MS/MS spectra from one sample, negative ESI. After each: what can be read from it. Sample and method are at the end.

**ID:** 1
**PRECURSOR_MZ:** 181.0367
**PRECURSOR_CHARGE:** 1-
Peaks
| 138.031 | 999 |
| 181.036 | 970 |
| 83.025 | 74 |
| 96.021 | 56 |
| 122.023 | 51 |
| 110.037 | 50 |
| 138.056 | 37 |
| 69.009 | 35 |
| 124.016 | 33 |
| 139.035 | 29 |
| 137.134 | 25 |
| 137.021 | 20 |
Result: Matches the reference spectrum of 1-methyluric acid. Formula C6H6N4O3, ion [M-H]-, structure Cn1c(=O)[nH]c2[nH]c(=O)[nH]c2c1=O. RT 1.7 min. Collision energy 15.
Peak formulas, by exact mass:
- 181.036 precursor
- 138.031 C5H4N3O2- (HNCO lost)
- 124.016 C4H2N3O2- (C2H3NO lost)
- 110.037 C4H4N3O- (C2HNO2 lost)
- 96.021 C3H2N3O- (C3H3NO2 lost)
- 83.025 C3H3N2O- (C3H2N2O2 lost)
- 69.009 C2HN2O- (C4H4N2O2 lost)

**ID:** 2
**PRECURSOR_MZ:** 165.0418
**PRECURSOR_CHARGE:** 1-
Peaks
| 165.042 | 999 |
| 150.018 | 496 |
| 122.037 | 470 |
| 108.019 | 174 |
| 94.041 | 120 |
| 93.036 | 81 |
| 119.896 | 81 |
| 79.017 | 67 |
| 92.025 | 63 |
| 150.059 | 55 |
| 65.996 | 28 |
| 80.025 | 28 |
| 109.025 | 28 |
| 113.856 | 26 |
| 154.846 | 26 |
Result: Likely formula C6H6N4O2 ([M-H]-, ion C6H5N4O2-). RT 1.7 min. Collision energy 15.
Peak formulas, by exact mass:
- 165.042 precursor
- 108.019 C4H2N3O- (C2H3NO lost)
- 94.041 C4H4N3- (C2HNO2 lost)
- 92.025 C4H2N3- (C2H3NO2 lost)
- 80.025 C3H2N3- (C3H3NO2 lost)
Possible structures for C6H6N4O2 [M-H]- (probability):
- 3-Methylxanthine, Cn1c(=O)[nH]c(=O)c2[nH]cnc21, p=0.39
- 7-methylxanthine, Cn1cnc2nc(O)nc(O)c21, p=0.06
- 4-methyl-1H-pyrazolo[4,5-d]pyrimidine-5,7-dione, Cn1c(=O)[nH]c(=O)c2[nH]ncc21, p=0.06
- 3-methyl-7,9-dihydropurine-6,8-dione, Cn1cnc(=O)c2[nH]c(=O)[nH]c21, p=0.05
- something else, p=0.44

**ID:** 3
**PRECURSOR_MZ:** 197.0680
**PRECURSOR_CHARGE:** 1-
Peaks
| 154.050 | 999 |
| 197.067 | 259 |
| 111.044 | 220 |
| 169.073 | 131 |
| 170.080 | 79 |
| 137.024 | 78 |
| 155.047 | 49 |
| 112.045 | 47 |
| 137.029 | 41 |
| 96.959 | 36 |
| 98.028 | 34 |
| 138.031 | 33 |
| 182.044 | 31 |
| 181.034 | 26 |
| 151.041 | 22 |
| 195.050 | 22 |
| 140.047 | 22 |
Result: Likely formula C7H10N4O3 ([M-H]-, ion C7H9N4O3-). RT 1.7 min. Collision energy 15.
Peak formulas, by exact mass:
- 197.067 precursor
- 169.073 C6H9N4O2- (CO lost)
- 155.047 C6H7N2O3- (CH2N2 lost)
Possible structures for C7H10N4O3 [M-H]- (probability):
- CN(C=O)c1c(N)[nH]c(=O)n(C)c1=O, p=0.06
- CNc1[nH]c(=O)[nH]c(=O)c1N(C)C=O, p=0.06
- 6-Amino-5-(N-methylformylamino)-1-methyluracil, CN(C=O)c1c(N)n(C)c(=O)[nH]c1=O, p=0.04
- 6-Amino-5-formamido-1,3-dimethyluracil, Cn1c(N)c(NC=O)c(=O)n(C)c1=O, p=0.03
- something else, p=0.81

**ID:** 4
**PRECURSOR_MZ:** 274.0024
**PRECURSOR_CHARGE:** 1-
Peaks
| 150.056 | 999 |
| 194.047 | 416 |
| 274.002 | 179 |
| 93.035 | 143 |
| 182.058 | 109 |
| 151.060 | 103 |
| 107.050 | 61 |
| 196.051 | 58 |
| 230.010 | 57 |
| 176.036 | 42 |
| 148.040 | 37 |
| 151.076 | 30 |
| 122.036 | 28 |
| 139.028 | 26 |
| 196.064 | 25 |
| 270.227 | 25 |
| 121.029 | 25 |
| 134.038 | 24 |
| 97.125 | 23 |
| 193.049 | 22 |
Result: Ion formula C9H8NO7S-; adduct and structure open. Likely class: Carboxylic acids and derivatives. RT 1.8 min. Collision energy 15.
Peak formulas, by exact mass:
- 274.002 precursor
- 194.047 C9H8NO4- (SO3 lost)
- 176.036 C9H6NO3- (H2O4S lost)
- 150.056 C8H8NO2- (CO5S lost)
- 107.050 C7H7O- (C2HNO6S lost)
- 93.035 C6H5O- (C3H3NO6S lost)

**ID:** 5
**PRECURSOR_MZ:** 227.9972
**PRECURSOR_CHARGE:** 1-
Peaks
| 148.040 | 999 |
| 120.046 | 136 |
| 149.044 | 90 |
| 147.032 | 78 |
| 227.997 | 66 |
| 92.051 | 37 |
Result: Ion formula C8H6NO5S-; adduct and structure open. RT 1.8 min. Collision energy 15.
Peak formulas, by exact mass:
- 227.997 precursor
- 148.040 C8H6NO2- (SO3 lost)
- 120.046 C7H6NO- (CO4S lost)

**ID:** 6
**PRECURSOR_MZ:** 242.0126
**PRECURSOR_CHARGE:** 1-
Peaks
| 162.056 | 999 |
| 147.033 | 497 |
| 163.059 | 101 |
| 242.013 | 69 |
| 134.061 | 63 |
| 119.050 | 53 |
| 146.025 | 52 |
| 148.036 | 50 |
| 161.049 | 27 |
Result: Likely formula C9H9NO5S ([M-H]-, ion C9H8NO5S-). RT 1.9 min. Collision energy 15.
Peak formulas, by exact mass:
- 242.013 precursor
- 162.056 C9H8NO2- (SO3 lost)
- 134.061 C8H8NO- (CO4S lost)
- 119.050 C8H7O- (CHNO4S lost)
Possible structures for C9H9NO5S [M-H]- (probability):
- CC1C(=O)Nc2ccc(OS(=O)(=O)O)cc21 (in silico), p=0.13
- 1-methyl-5,6-dioxo-2,3-dihydroindole-2-sulfonic acid, CN1C2=CC(=O)C(=O)C=C2CC1S(=O)(=O)O, p=0.07
- something else, p=0.80

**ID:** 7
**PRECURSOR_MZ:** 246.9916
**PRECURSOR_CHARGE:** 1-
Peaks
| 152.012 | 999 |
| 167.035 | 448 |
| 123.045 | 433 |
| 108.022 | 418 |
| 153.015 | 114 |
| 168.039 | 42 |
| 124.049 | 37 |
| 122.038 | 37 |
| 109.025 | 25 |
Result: Likely formula C8H8O7S ([M-H]-, ion C8H7O7S-). RT 2.0 min. Collision energy 15.
Peak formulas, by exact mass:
- 167.035 C8H7O4- (SO3 lost)
- 123.045 C7H7O2- (CO5S lost)
Possible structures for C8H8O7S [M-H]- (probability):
- vanillic acid sulfateacid lactone, COc1cc(C(=O)O)ccc1OS(=O)(=O)O, p=0.19
- 4-methoxy-3-(sulfooxy)benzoic acid, COc1ccc(C(=O)O)cc1OS(=O)(=O)O, p=0.16
- something else, p=0.65

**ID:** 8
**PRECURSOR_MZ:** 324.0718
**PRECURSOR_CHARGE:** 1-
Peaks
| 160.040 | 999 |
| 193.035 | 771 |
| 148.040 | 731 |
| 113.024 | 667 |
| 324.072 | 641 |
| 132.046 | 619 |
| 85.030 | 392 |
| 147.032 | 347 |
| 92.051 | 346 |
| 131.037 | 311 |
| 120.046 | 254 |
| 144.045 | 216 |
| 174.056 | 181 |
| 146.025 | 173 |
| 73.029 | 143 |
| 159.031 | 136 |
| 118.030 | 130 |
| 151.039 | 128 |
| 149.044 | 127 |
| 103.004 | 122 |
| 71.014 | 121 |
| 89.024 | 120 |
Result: Likely formula C14H15NO8 ([M-H]-, ion C14H14NO8-). RT 2.0 min. Collision energy 15.
Peak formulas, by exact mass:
- 324.072 precursor
- 193.035 C6H9O7- (C8H5NO lost)
- 174.056 C10H8NO2- (C4H6O6 lost)
- 160.040 C9H6NO2- (C5H8O6 lost)
- 159.031 C6H7O5- (C8H7NO3 lost)
- 151.039 C8H7O3- (C6H7NO5 lost)
- 148.040 C8H6NO2- (C6H8O6 lost)
- 144.045 C9H6NO- (C5H8O7 lost)
- 132.046 C8H6NO- (C6H8O7 lost)
- 120.046 C7H6NO-
- 118.030 C7H4NO-
- 113.024 C5H5O3-
- 103.004 C3H3O4-
- 92.051 C6H6N-
- 89.024 C3H5O3-
- 85.030 C4H5O2-
- 73.029 C3H5O2-
- 71.014 C3H3O2-

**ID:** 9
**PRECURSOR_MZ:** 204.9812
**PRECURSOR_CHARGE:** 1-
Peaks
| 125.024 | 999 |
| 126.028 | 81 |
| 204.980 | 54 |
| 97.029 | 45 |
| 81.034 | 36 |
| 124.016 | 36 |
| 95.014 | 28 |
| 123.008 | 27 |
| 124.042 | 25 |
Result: Likely formula C6H6O6S ([M-H]-, ion C6H5O6S-). RT 2.1 min. Collision energy 15.
Peak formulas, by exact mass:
- 204.980 precursor
- 125.024 C6H5O3- (SO3 lost)
- 97.029 C5H5O2- (CO4S lost)
Possible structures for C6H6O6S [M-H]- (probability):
- Pyrogallol-2-O-sulfate, O=S(=O)(O)Oc1c(O)cccc1O, p=0.06
- 4-hydroxycatechol sulfate, O=S(=O)(O)Oc1cc(O)ccc1O, p=0.06
- Pyrogallol-1-O-sulphate, O=S(=O)(O)Oc1cccc(O)c1O, p=0.04
- (3,4-dihydroxyphenyl) hydrogen sulfate, O=S(=O)(O)Oc1ccc(O)c(O)c1 (in silico), p=0.04
- something else, p=0.80

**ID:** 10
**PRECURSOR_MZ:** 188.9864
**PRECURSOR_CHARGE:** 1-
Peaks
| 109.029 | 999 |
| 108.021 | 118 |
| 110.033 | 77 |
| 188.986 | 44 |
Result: Likely formula C6H6O5S ([M-H]-, ion C6H5O5S-). RT 2.1 min. Collision energy 15.
Peak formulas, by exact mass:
- 188.986 precursor
- 109.029 C6H5O2- (SO3 lost)
Possible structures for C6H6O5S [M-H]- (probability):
- Quinol sulfate, O=S(=O)(O)Oc1ccc(O)cc1, p=0.19
- Dobesilic acid, O=S(=O)(O)c1cc(O)ccc1O, p=0.09
- resorcinol sulfate, O=S(=O)(O)Oc1cccc(O)c1, p=0.06
- something else, p=0.66

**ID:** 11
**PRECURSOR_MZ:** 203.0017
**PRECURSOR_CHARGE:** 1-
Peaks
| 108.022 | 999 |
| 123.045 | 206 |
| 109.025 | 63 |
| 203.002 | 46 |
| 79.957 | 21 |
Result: Likely formula C7H8O5S ([M-H]-, ion C7H7O5S-). RT 2.3 min. Collision energy 15.
Peak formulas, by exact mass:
- 203.002 precursor
- 123.045 C7H7O2- (SO3 lost)
Possible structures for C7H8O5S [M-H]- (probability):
- 2-Methoxyphenol sulfate, COc1ccccc1OS(=O)(=O)O, p=0.12
- 3-Methoxyphenol sulfate, COc1cccc(OS(=O)(=O)O)c1, p=0.03
- something else, p=0.85

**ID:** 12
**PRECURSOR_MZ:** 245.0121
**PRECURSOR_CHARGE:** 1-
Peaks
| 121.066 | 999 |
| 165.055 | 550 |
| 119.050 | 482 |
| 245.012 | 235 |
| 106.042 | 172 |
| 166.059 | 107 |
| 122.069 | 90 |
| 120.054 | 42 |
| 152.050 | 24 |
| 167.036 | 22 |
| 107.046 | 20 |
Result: C9H10O6S, seen as [M-H]-. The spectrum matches 3-(3-Hydroxyphenyl)propionic acid sulfate, O=C(O)CCc1cccc(OS(=O)(=O)O)c1 (MSI level 2). Stereochemistry is not determined. RT 2.3 min. Collision energy 15.
Peak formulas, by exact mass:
- 245.012 precursor
- 165.055 C9H9O3- (piece *Oc1cccc(CCC(=O)O)c1)
- 121.066 C8H9O- (CO5S lost)
- 119.050 C8H7O- (CH2O5S lost)

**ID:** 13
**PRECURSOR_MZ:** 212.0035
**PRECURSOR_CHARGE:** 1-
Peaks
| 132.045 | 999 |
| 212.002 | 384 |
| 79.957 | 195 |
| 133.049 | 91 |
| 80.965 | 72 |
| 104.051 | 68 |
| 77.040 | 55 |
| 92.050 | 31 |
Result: Ion formula C8H6NO4S-; adduct and structure open. RT 2.3 min. Collision energy 15.
Peak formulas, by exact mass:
- 212.002 precursor
- 132.045 C8H6NO- (SO3 lost)
- 104.051 C7H6N- (CO4S lost)
- 80.965 HO3S- (C8H5NO lost)
- 77.040 C6H5- (C2HNO4S lost)

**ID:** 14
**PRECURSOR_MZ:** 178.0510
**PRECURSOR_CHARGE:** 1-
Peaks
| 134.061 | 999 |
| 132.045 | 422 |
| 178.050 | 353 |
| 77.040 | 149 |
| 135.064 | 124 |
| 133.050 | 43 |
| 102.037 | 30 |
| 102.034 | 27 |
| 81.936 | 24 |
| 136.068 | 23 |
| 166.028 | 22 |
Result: Ion formula C9H8NO3-; adduct and structure open. RT 2.4 min. Collision energy 15.
Peak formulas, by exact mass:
- 178.050 precursor
- 134.061 C8H8NO- (CO2 lost)
- 132.045 C8H6NO- (CH2O2 lost)
- 77.040 C6H5- (C3H3NO3 lost)

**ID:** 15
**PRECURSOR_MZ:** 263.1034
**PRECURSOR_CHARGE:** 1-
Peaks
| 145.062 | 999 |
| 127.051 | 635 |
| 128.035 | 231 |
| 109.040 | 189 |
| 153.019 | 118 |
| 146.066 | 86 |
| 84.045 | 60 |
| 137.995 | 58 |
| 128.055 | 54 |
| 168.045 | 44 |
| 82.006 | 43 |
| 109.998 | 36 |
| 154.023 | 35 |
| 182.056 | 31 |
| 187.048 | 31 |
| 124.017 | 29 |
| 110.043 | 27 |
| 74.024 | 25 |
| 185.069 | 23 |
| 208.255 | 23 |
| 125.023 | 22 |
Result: Tentative: Phenylacetylglutamine (C13H16N2O4, [M-H]-), NC(=O)CCC(NC(=O)Cc1ccccc1)C(=O)O, or a close isomer. RT 2.4 min. Collision energy 15.
Peak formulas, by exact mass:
- 145.062 C5H9N2O3- (C8H6O lost)
- 128.035 C5H6NO3- (C8H9NO lost)
- 127.051 C5H7N2O2- (C8H8O2 lost)
- 109.040 C5H5N2O- (C8H10O3 lost)
- 84.045 C4H6NO- (C9H9NO3 lost)
- 74.024 C2H4NO2- (C11H11NO2 lost)

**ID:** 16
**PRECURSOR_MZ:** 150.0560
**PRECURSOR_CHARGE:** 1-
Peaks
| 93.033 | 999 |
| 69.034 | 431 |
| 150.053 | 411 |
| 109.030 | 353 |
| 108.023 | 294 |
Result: Likely formula C8H9NO2 ([M-H]-, ion C8H8NO2-). RT 2.6 min. Collision energy 15.
Peak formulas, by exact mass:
- 109.030 C6H5O2- (C2H3N lost)
- 93.033 C6H5O- (C2H3NO lost)
- 69.034 C4H5O- (C4H3NO lost)
Possible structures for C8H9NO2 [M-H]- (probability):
- 1-aci-nitro-2-(phenyl)ethane, [O-][N+](O)=CCc1ccccc1, p=0.11
- N-methyloxepine-3-carboxamide, CNC(=O)C1=COC=CC=C1, p=0.03
- 3-Methoxybenzamide, COc1cccc(C(N)=O)c1, p=0.03
- something else, p=0.83

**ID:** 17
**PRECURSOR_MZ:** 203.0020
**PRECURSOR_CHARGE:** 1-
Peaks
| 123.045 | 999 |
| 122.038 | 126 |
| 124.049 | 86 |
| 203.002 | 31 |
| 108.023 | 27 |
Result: Likely formula C7H8O5S ([M-H]-, ion C7H7O5S-). RT 2.8 min. Collision energy 15.
Peak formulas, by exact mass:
- 203.002 precursor
- 123.045 C7H7O2- (SO3 lost)
Possible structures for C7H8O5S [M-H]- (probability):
- 2-Methoxyphenol sulfate, COc1ccccc1OS(=O)(=O)O, p=0.26
- 3-Methoxyphenol sulfate, COc1cccc(OS(=O)(=O)O)c1, p=0.07
- something else, p=0.67

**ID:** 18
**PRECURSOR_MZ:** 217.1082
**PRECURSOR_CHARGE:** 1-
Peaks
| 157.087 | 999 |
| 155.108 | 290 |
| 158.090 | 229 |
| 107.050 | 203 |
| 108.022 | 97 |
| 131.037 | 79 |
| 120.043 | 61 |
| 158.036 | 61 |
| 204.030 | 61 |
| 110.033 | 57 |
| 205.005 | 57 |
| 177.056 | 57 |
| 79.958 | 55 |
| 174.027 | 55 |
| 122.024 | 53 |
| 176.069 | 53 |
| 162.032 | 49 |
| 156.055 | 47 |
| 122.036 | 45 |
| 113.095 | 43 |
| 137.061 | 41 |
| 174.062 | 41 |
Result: Ion formula C10H17O5-; adduct and structure open. RT 2.8 min. Collision energy 15.
Peak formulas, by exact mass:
- 157.087 C8H13O3- (C2H4O2 lost)
- 155.108 C9H15O2- (CH2O3 lost)
- 137.061 C8H9O2- (C2H8O3 lost)
- 107.050 C7H7O- (C3H10O4 lost)

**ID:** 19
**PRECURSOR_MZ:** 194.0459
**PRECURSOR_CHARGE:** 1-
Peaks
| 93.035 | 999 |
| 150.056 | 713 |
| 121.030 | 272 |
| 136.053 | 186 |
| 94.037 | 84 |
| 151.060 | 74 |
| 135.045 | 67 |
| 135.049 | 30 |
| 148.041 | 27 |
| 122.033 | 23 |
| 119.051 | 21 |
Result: Ion formula C9H8NO4-; adduct and structure open. RT 3.0 min. Collision energy 15.
Peak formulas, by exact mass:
- 150.056 C8H8NO2- (CO2 lost)
- 135.045 C8H7O2- (CHNO2 lost)
- 121.030 C7H5O2- (C2H3NO2 lost)
- 93.035 C6H5O- (C3H3NO3 lost)

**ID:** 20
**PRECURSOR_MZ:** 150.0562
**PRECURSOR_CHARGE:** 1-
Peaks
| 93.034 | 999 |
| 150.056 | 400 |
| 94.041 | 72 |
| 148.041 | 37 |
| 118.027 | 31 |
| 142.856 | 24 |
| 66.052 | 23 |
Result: Ion formula C8H8NO2-; adduct and structure open. RT 3.0 min. Collision energy 15.
Peak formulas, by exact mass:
- 150.056 precursor
- 93.034 C6H5O- (C2H3NO lost)

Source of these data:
Mass spectrometer: Waters SYNAPT G2-S
